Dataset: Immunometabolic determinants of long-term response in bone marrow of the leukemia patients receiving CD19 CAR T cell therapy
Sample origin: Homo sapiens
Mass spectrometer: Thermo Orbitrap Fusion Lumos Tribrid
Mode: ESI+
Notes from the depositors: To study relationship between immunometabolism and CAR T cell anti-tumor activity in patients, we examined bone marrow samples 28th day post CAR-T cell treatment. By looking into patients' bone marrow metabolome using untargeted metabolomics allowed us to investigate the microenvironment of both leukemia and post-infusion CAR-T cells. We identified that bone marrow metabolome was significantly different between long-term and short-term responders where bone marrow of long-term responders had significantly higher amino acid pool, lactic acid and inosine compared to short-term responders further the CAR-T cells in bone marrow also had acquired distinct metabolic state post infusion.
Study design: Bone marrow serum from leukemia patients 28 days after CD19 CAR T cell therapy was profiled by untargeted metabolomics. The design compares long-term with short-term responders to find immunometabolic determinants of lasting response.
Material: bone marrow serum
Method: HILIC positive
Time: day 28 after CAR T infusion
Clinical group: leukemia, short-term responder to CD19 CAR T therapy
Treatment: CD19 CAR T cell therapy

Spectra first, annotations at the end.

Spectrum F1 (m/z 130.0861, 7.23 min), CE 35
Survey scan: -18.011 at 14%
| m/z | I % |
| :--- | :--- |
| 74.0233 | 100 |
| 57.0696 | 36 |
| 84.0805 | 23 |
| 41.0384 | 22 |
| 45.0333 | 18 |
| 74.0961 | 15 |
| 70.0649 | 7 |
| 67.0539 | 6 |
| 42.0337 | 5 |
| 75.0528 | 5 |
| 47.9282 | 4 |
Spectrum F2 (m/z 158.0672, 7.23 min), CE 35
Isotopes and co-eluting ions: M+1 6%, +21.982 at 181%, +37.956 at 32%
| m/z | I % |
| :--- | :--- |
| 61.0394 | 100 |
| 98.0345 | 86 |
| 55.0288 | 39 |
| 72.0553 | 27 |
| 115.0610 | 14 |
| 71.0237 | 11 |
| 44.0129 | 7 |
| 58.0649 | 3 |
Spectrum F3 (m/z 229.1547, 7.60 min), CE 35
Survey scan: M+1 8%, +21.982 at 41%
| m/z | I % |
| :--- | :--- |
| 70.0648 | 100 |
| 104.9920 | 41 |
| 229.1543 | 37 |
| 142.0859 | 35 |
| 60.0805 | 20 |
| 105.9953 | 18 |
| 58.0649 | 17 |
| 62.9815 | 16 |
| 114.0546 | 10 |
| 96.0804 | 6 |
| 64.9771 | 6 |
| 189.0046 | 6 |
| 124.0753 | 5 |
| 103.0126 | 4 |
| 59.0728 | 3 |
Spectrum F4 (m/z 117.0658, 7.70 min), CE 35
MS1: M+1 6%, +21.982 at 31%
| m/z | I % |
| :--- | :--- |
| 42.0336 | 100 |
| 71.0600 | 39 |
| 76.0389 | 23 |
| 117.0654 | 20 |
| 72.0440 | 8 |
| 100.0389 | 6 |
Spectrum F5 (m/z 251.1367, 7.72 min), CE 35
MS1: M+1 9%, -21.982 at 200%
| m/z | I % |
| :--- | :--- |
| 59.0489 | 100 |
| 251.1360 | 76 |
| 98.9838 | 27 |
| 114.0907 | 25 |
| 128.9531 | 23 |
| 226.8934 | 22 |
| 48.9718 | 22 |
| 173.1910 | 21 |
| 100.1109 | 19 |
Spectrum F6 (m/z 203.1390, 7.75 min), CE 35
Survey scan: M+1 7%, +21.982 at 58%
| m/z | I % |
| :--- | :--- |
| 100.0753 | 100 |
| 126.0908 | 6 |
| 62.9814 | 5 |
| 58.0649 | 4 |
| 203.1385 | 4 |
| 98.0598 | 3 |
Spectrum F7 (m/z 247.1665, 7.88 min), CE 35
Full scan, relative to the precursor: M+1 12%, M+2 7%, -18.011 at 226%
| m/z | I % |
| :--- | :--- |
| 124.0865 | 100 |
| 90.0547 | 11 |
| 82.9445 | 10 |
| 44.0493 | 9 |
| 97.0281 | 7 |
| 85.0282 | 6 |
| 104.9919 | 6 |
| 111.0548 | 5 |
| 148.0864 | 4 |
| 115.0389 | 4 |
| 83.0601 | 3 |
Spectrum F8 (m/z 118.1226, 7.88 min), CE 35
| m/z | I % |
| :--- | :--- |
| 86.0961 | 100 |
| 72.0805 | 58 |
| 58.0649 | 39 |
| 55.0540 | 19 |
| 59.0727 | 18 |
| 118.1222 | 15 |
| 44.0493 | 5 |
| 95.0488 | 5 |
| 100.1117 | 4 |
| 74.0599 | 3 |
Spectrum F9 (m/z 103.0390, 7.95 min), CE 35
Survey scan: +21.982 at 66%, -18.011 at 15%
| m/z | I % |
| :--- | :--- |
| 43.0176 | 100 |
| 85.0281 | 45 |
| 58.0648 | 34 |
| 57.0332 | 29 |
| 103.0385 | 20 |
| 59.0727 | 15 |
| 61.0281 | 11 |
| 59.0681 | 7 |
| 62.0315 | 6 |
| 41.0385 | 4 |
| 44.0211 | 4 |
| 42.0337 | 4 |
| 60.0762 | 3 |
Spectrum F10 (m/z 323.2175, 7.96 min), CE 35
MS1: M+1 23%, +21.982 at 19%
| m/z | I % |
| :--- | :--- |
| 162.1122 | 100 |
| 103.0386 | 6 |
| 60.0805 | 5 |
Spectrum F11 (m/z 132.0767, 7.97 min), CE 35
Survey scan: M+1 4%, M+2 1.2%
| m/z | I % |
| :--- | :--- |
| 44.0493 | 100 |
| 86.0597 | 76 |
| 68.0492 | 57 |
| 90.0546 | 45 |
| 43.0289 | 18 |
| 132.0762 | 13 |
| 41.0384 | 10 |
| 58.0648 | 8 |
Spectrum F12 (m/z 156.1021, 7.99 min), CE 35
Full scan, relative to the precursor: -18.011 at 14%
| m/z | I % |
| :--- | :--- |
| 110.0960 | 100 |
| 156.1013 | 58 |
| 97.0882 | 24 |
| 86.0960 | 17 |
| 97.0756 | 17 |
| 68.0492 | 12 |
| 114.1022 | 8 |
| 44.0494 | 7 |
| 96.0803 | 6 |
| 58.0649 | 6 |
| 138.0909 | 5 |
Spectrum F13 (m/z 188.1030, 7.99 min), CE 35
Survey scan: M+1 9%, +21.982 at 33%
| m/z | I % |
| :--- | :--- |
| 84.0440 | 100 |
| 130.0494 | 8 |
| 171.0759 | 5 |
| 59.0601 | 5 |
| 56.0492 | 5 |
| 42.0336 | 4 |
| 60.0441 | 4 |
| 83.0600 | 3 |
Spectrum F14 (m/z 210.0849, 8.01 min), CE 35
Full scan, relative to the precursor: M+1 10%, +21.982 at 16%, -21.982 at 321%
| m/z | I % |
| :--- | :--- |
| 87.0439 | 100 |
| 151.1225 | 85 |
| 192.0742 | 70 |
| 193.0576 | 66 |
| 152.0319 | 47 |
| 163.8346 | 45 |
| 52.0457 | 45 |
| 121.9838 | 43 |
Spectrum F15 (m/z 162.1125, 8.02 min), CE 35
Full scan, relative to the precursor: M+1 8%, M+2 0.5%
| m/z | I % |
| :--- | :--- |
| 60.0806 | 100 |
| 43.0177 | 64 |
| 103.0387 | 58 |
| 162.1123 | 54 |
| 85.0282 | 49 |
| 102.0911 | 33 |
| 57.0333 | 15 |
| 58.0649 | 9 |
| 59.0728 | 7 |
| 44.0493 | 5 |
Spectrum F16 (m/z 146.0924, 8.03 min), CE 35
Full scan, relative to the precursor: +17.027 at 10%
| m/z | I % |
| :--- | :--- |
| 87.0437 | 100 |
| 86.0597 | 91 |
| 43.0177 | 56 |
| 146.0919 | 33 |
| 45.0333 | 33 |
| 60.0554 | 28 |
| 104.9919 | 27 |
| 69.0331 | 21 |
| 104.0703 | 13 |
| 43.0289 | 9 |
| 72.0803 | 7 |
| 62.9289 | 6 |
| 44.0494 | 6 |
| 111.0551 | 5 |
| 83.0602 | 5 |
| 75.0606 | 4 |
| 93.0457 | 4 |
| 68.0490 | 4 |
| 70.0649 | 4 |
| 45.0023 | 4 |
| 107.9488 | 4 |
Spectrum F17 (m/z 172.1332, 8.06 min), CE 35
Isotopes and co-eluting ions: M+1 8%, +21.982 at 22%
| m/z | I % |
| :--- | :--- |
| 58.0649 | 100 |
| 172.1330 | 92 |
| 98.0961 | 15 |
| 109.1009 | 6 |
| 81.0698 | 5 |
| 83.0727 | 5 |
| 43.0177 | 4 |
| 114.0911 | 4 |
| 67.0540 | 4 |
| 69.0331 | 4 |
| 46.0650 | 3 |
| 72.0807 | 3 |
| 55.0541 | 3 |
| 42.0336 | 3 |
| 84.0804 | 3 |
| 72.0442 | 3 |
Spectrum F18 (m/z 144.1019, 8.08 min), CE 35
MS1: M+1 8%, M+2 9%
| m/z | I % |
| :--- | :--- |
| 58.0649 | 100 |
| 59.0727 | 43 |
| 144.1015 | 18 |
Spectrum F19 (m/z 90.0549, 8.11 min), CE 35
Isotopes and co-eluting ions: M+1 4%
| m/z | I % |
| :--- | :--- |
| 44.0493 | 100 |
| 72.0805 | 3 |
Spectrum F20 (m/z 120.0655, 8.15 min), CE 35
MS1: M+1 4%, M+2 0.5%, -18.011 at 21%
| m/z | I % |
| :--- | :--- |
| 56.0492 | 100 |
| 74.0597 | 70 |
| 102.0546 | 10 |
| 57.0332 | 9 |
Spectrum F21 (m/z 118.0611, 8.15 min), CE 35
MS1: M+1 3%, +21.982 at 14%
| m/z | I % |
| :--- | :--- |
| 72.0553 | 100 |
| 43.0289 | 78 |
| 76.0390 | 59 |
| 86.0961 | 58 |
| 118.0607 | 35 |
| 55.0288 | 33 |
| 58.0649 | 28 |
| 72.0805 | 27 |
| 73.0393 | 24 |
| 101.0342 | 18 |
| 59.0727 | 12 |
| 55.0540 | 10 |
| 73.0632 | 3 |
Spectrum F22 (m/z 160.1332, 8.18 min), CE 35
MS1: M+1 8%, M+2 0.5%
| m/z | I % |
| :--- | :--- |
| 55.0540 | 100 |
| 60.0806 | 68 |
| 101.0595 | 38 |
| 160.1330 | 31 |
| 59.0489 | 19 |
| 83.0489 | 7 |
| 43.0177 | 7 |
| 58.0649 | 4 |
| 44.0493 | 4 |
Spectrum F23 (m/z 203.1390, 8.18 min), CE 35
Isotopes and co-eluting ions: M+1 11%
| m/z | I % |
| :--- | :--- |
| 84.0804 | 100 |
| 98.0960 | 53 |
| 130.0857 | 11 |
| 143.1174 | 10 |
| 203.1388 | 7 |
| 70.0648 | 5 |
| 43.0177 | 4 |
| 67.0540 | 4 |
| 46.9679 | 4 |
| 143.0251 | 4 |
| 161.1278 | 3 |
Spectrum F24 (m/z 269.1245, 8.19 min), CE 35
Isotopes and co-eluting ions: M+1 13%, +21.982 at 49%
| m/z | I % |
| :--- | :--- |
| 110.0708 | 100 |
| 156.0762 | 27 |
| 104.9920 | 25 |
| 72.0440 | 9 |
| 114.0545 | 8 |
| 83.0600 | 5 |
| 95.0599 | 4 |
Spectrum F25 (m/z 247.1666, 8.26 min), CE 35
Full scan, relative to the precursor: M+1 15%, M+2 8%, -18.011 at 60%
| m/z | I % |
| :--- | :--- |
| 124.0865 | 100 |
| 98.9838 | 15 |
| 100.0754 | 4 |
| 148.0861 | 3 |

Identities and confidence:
F1 (130.0861): Composition C6H12NO2+; not identified further. Likely class: Carboxylic acids and derivatives. Confidence 1.00.
Fragment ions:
- 41.0384: C3H5+ (C3H7NO2 lost)
- 42.0337: C2H4N+ (C4H8O2 lost)
- 45.0333: C2H5O+ (C4H7NO lost)
- 57.0696: C4H9+ (C2H3NO2 lost)
- 67.0539: C5H7+ (CH5NO2 lost)
- 70.0649: C4H8N+ (C2H4O2 lost)
- 74.0233: C2H4NO2+ (C4H8 lost)
- 74.0961: C4H12N+ (C2O2 lost)
- 84.0805: C5H10N+ (CH2O2 lost)
F2 (158.0672): Ion C4H8N5O2+, likely [M+H]+ of C4H7N5O2; structure open.
Fragment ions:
- 44.0129: CH2NO+ (C3H6N4O lost)
- 55.0288: C2H3N2+ (C2H5N3O2 lost)
- 71.0237: C2H3N2O+ (C2H5N3O lost)
- 98.0345: C3H4N3O+ (CH4N2O lost)
Possible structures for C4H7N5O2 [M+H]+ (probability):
- NC(=O)NC1N=CNC(=O)N1 (in silico) (0.10)
- NC(=O)NC1NC(=O)N=C1N (in silico) (0.04)
- O=C1NNC2NC(=O)NC2N1 (in silico) (0.03)
- something else (0.83)
F3 (229.1547): Composition C11H21N2O3+; not identified further. Likely class: Carboxylic acids and derivatives. Confidence 1.00.
Fragment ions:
- 58.0649: C3H8N+ (C8H13NO3 lost)
- 60.0805: C3H10N+ (C8H11NO3 lost)
- 70.0648: C4H8N+ (C7H13NO3 lost)
- 96.0804: C6H10N+ (C5H11NO3 lost)
- 114.0546: C5H8NO2+ (C6H13NO lost)
- 124.0753: C7H10NO+ (C4H11NO2 lost)
- 142.0859: C7H12NO2+ (C4H9NO lost)
- 229.1543: C11H21N2O3+ precursor
Possible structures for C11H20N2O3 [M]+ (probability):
- Tmap, CC(C(=O)N1CCCC1C(=O)[O-])[N+](C)(C)C (0.30)
- something else (0.70)
F4 (117.0658): Ion C4H9N2O2+, likely [M+H]+ of C4H8N2O2; structure open. Likely class: Carboxylic acids and derivatives. Confidence 0.99.
Fragment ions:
- 42.0336: C2H4N+ (C2H5NO2 lost)
- 71.0600: C3H7N2+ (CH2O2 lost)
- 72.0440: C3H6NO+ (CH3NO lost)
- 76.0389: C2H6NO2+ (C2H3N lost)
- 100.0389: C4H6NO2+ (NH3 lost)
- 117.0654: C4H9N2O2+ precursor
Possible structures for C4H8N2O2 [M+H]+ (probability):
- 2-(1-aminoethylideneamino)acetic acid, CC(N)=NCC(=O)O (0.47)
- something else (0.53)
F5 (251.1367): Composition C11H20N2NaO3+; not identified further. This ion alone may not settle the call.
Fragment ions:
- 59.0489: C3H7O+ (C8H13N2NaO2 lost)
- 100.1109: C6H14N+ (C5H6NNaO3 lost)
- 114.0907: C6H12NO+ (C5H8NNaO2 lost)
- 251.1360: C11H20N2NaO3+ precursor
F6 (203.1390): Ion C9H19N2O3+, likely [M+H]+ of C9H18N2O3; structure open. Confidence 0.97.
Fragment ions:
- 58.0649: C3H8N+ (C6H11NO3 lost)
- 100.0753: C5H10NO+ (C4H9NO2 lost)
- 126.0908: C7H12NO+ (C2H7NO2 lost)
- 203.1385: C9H19N2O3+ precursor
Possible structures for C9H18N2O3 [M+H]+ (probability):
- N-Acetylisoputreanine, CC(=O)NCCCNCCCC(=O)O (0.55)
- something else (0.45)
F7 (247.1665): Composition C12H19N6+; not identified further. Confidence 0.92.
Fragment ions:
- 44.0493: C2H6N+
- 124.0865: C6H10N3+ (C6H9N3 lost)
F8 (118.1226): Composition C6H16NO+; not identified further. Confidence 1.00.
Fragment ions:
- 44.0493: C2H6N+ (C4H10O lost)
- 55.0540: C4H7+ (C2H9NO lost)
- 58.0649: C3H8N+ (C3H8O lost)
- 72.0805: C4H10N+ (C2H6O lost)
- 86.0961: C5H12N+ (CH4O lost)
- 100.1117: C6H14N+ (H2O lost)
- 118.1222: C6H16NO+ precursor
Possible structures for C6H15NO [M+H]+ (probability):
- N,N-diethylethanamine oxide, CC[N+]([O-])(CC)CC (0.10)
- something else (0.90)
F9 (103.0390): Composition C4H7O3+; not identified further. May be an in-source fragment. Confidence 1.00.
Fragment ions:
- 41.0385: C3H5+ (CH2O3 lost)
- 43.0176: C2H3O+ (C2H4O2 lost)
- 57.0332: C3H5O+ (CH2O2 lost)
- 61.0281: C2H5O2+ (C2H2O lost)
- 85.0281: C4H5O2+ (H2O lost)
- 103.0385: C4H7O3+ precursor
F10 (323.2175): Composition C14H31N2O6+; not identified further.
Fragment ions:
- 60.0805: C3H10N+
- 103.0386: C4H7O3+
- 162.1122: C7H16NO3+ (C7H15NO3 lost)
F11 (132.0767): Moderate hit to Creatine, CN(CC(=O)O)C(=N)N; C4H9N3O2 as [M+H]+. The formula is firmer than the structure.
Fragment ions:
- 44.0493: C2H6N+ (C2H4N2O2 lost)
- 90.0546: C3H8NO2+ (CH2N2 lost)
- 132.0762: C4H10N3O2+ precursor
F12 (156.1021): Ion C8H14NO2+, likely [M+H]+ of C8H13NO2; structure open. Confidence 0.92.
Fragment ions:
- 44.0494: C2H6N+ (C6H8O2 lost)
- 58.0649: C3H8N+ (C5H6O2 lost)
- 68.0492: C4H6N+ (C4H8O2 lost)
- 86.0960: C5H12N+ (C3H2O2 lost)
- 96.0803: C6H10N+ (C2H4O2 lost)
- 110.0960: C7H12N+ (CH2O2 lost)
- 138.0909: C8H12NO+ (H2O lost)
- 156.1013: C8H14NO2+ precursor
F13 (188.1030): Ion C7H14N3O3+, likely [M+H]+ of C7H13N3O3; structure open. Confidence 0.97.
Fragment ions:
- 42.0336: C2H4N+ (C5H10N2O3 lost)
- 56.0492: C3H6N+ (C4H8N2O3 lost)
- 59.0601: C2H7N2+ (C5H7NO3 lost)
- 84.0440: C4H6NO+ (C3H8N2O2 lost)
- 130.0494: C5H8NO3+ (C2H6N2 lost)
- 171.0759: C7H11N2O3+ (NH3 lost)
Possible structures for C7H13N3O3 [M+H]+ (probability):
- CC(=N)NC(=O)CCC(N)C(=O)O (in silico) (0.16)
- 5-amino-2-(1-aminoethylideneamino)-5-oxopentanoic acid, CC(N)=NC(CCC(N)=O)C(=O)O (0.06)
- N-acetyl-2-aminopentanediamide, CC(=O)NC(=O)C(N)CCC(N)=O (0.05)
- CC(=O)NC(CCC(=N)N)C(=O)O (in silico) (0.04)
- something else (0.69)
F14 (210.0849): Ion C7H13N3NaO3+, likely [M+Na]+ of C7H13N3O3; structure open. Likely class: Carboxylic acids and derivatives. This ion alone may not settle the call. Confidence 0.90.
Fragment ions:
- 87.0439: C4H7O2+ (C3H6N3NaO lost)
- 121.9838: C3HNNaO3+ (C4H12N2 lost)
- 152.0319: C5H7NNaO3+ (C2H6N2 lost)
- 192.0742: C7H11N3NaO2+ (H2O lost)
- 193.0576: C7H10N2NaO3+ (NH3 lost)
F15 (162.1125): Composition C7H16NO3+; not identified further. Likely class: Organonitrogen compounds.
Fragment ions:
- 43.0177: C2H3O+ (C5H13NO2 lost)
- 44.0493: C2H6N+ (C5H10O3 lost)
- 57.0333: C3H5O+ (C4H11NO2 lost)
- 58.0649: C3H8N+ (C4H8O3 lost)
- 60.0806: C3H10N+ (C4H6O3 lost)
- 85.0282: C4H5O2+ (C3H11NO lost)
- 102.0911: C5H12NO+ (C2H4O2 lost)
- 103.0387: C4H7O3+ (C3H9N lost)
- 162.1123: C7H16NO3+ precursor
F16 (146.0924): [M+H]+, C5H11N3O2, N=C(N)NCCCC(=O)O, 4-guanidinobutanoic acid [level 2].
Fragment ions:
- 43.0177: C2H3O+ (C3H9N3O lost)
- 45.0333: C2H5O+ (C3H7N3O lost)
- 68.0490: C4H6N+ (CH6N2O2 lost)
- 69.0331: C4H5O+ (CH7N3O lost)
- 70.0649: C4H8N+ (CH4N2O2 lost)
- 72.0803: C4H10N+ (CH2N2O2 lost)
- 83.0602: C4H7N2+ (CH5NO2 lost)
- 86.0597: C4H8NO+ (CH4N2O lost)
- 87.0437: C4H7O2+ from *CCCC(=O)O
- 104.0703: C4H10NO2+ (CH2N2 lost)
- 111.0551: C5H7N2O+ (H2O + NH3 lost)
- 146.0919: C5H12N3O2+ precursor
F17 (172.1332): Composition C9H18NO2+; not identified further.
Fragment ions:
- 43.0177: C2H3O+ (C7H15NO lost)
- 58.0649: C3H8N+ (C6H10O2 lost)
- 81.0698: C6H9+ (C3H9NO2 lost)
- 98.0961: C6H12N+ (C3H6O2 lost)
- 109.1009: C8H13+ (CH5NO2 lost)
- 114.0911: C6H12NO+ (C3H6O lost)
- 172.1330: C9H18NO2+ precursor
F18 (144.1019): Composition C7H14NO2+; not identified further.
Fragment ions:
- 58.0649: C3H8N+ (C4H6O2 lost)
- 144.1015: C7H14NO2+ precursor
F19 (90.0549): Composition C3H8NO2+; not identified further. Likely class: Carboxylic acids and derivatives. May be an in-source fragment.
Fragment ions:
- 44.0493: C2H6N+ (CH2O2 lost)
F20 (120.0655): Ion C4H10NO3+, likely [M+H]+ of C4H9NO3; structure open. Likely class: Carboxylic acids and derivatives.
Fragment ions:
- 56.0492: C3H6N+ (CH2O2 + H2O lost)
- 57.0332: C3H5O+ (CH5NO2 lost)
- 74.0597: C3H8NO+ (CH2O2 lost)
- 102.0546: C4H8NO2+ (H2O lost)
Possible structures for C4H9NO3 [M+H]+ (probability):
- threonine, CC(O)C(N)C(=O)O (0.14)
- something else (0.86)
F21 (118.0611): Ion C3H8N3O2+, likely [M+H]+ of C3H7N3O2; structure open. Confidence 0.94.
Fragment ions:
- 55.0288: C2H3N2+ (CH5NO2 lost)
- 73.0393: C2H5N2O+ (CH3NO lost)
- 76.0390: C2H6NO2+ (CH2N2 lost)
- 101.0342: C3H5N2O2+ (NH3 lost)
- 118.0607: C3H8N3O2+ precursor
F22 (160.1332): Composition C8H18NO2+; not identified further. Confidence 1.00.
Fragment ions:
- 43.0177: C2H3O+ (C6H15NO lost)
- 55.0540: C4H7+ (C4H11NO2 lost)
- 58.0649: C3H8N+ (C5H10O2 lost)
- 59.0489: C3H7O+ (C5H11NO lost)
- 60.0806: C3H10N+ (C5H8O2 lost)
- 83.0489: C5H7O+ (C3H11NO lost)
- 101.0595: C5H9O2+ (C3H9N lost)
- 160.1330: C8H18NO2+ precursor
F23 (203.1390): Composition C9H19N2O3+; not identified further.
Fragment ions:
- 43.0177: C2H3O+ (C7H16N2O2 lost)
- 70.0648: C4H8N+ (C5H11NO3 lost)
- 84.0804: C5H10N+ (C4H9NO3 lost)
- 98.0960: C6H12N+ (C3H7NO3 lost)
- 130.0857: C6H12NO2+ (C3H7NO lost)
- 143.1174: C7H15N2O+ (C2H4O2 lost)
- 203.1388: C9H19N2O3+ precursor
F24 (269.1245): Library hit: N-Acetyl-L-carnosine; C11H16N4O4; [M+H]+; CC(=O)NCCC(=O)NC(Cc1cnc[nH]1)C(=O)O.
Fragment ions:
- 72.0440: C3H6NO+ (C8H11N3O3 lost)
- 83.0600: C4H7N2+ from *Cc1cnc[nH]1
- 95.0599: C5H7N2+ (C6H10N2O4 lost)
- 110.0708: C5H8N3+ histidine immonium
- 114.0545: C5H8NO2+ from *C(=O)CCNC(C)=O
- 156.0762: C6H10N3O2+ from *NC(Cc1cnc[nH]1)C(=O)O
F25 (247.1666): Composition C12H19N6+; not identified further.
Fragment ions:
- 124.0865: C6H10N3+ (C6H9N3 lost)
